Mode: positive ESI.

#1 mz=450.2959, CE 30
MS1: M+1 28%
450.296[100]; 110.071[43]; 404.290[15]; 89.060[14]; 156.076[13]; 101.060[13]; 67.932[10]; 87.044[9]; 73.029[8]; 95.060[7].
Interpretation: Best ion formula, uncertain: C24H40N3O5+. Elutes at 9.8 min.
Annotated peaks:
  450.296 = C24H40N3O5+ precursor
  404.290 = C23H38N3O3+ loss of CH2O2
  156.076 = C6H10N3O2+
  110.071 = C5H8N3+
  101.060 = C5H9O2+
  95.060 = C5H7N2+
  87.044 = C4H7O2+
  73.029 = C3H5O2+

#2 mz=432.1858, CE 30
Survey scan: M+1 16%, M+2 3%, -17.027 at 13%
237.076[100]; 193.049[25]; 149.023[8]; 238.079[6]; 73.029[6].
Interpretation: C19H30NO10+; most likely C19H26O10 as [M+NH4]+. No structure assigned. Elutes at 9.8 min.
Annotated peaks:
  237.076 = C12H13O5+
  193.049 = C10H9O4+
  149.023 = C8H5O3+
  73.029 = C3H5O2+

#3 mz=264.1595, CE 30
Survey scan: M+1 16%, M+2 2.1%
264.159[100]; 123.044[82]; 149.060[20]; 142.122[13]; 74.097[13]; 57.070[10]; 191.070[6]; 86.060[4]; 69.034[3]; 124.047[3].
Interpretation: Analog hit: 4,5-Dihydropiperlonguminine | CC(C)CNC(=O)C=CCCc1ccc2c(c1)OCO2 | [M+H]+ | delta -12.0000 | -C. Likely C15H21NO3, observed as [M+H]+. Treat the relationship as a lead only. Elutes at 9.9 min.
Annotated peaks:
  264.159 = C15H22NO3+ precursor
  191.070 = C11H11O3+ loss of C4H11N
  149.060 = C9H9O2+
  142.122 = C8H16NO+
  123.044 = C7H7O2+
  74.097 = C4H12N+
  57.070 = C4H9+

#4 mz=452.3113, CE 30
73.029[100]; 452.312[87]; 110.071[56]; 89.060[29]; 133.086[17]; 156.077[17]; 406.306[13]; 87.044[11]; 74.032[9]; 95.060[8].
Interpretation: C24H42N3O5+; most likely C24H41N3O5 as [M+H]+. No structure assigned. Elutes at 9.9 min.
Chance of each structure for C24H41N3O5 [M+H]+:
  O=C(O)CCCCCCCCCCCCCCCCC(=O)NC(Cc1cnc[nH]1)C(=O)O (in silico) 22%
  not listed 78%
Annotated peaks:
  452.312 = C24H42N3O5+ precursor
  406.306 = C23H40N3O3+ loss of CH2O2
  156.077 = C6H10N3O2+
  110.071 = C5H8N3+
  95.060 = C5H7N2+
  87.044 = C4H7O2+
  73.029 = C3H5O2+

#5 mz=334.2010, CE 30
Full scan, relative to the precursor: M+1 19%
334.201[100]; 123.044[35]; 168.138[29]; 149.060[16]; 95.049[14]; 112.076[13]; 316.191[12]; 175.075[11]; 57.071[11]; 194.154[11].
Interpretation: C19H28NO4+; most likely C19H27NO4 as [M+H]+. No structure assigned. Elutes at 10.0 min.
Chance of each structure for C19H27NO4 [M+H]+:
  CC(C)CNC(=O)C=CC=CCC(O)CCc1ccc(O)c(O)c1 (in silico) 17%
  not listed 83%
Annotated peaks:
  334.201 = C19H28NO4+ precursor
  316.191 = C19H26NO3+ loss of H2O
  194.154 = C12H20NO+
  175.075 = C11H11O2+
  168.138 = C10H18NO+
  149.060 = C9H9O2+
  123.044 = C7H7O2+
  112.076 = C6H10NO+
  95.049 = C6H7O+
  57.071 = C4H9+

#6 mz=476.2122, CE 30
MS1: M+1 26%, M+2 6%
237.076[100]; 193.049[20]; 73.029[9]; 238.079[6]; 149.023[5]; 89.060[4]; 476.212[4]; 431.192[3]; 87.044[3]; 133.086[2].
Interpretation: C21H34NO11+; most likely C21H30O11 as [M+NH4]+. No structure assigned. Elutes at 10.0 min.
Annotated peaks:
  476.212 = C21H34NO11+ precursor
  237.076 = C12H13O5+
  193.049 = C10H9O4+
  149.023 = C8H5O3+
  89.060 = C4H9O2+
  73.029 = C3H5O2+

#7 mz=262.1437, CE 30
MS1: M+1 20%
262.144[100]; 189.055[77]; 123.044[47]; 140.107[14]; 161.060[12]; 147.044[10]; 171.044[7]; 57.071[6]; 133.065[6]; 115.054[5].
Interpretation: C15H20NO3+; most likely C15H19NO3 as [M+H]+. No structure assigned. Class: Phenols. Elutes at 10.0 min.
Chance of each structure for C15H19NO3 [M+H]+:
  CC(C)CNC(=O)C=CC=Cc1ccc(O)c(O)c1 (in silico) 20%
  not listed 80%
Annotated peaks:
  262.144 = C15H20NO3+ precursor
  189.055 = C11H9O3+ loss of C4H11N
  161.060 = C10H9O2+
  147.044 = C9H7O2+
  140.107 = C8H14NO+
  133.065 = C9H9O+
  123.044 = C7H7O2+
  115.054 = C9H7+
  57.071 = C4H9+

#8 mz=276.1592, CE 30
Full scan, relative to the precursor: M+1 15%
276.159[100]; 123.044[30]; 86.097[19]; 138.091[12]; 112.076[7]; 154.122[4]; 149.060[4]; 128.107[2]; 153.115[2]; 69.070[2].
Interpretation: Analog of Piperanine (O=C(C=CCCc1ccc2c(c1)OCO2)N1CCCCC1); mass difference -12.0000, -C. Likely C16H21NO3, observed as [M+H]+. Elutes at 10.1 min.
Annotated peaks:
  276.159 = C16H22NO3+ precursor
  154.122 = C9H16NO+
  149.060 = C9H9O2+
  138.091 = C8H12NO+
  128.107 = C7H14NO+
  123.044 = C7H7O2+
  112.076 = C6H10NO+
  86.097 = C5H12N+
  69.070 = C5H9+

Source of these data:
MS platform: Thermo Scientific Q Exactive Plus
Accession: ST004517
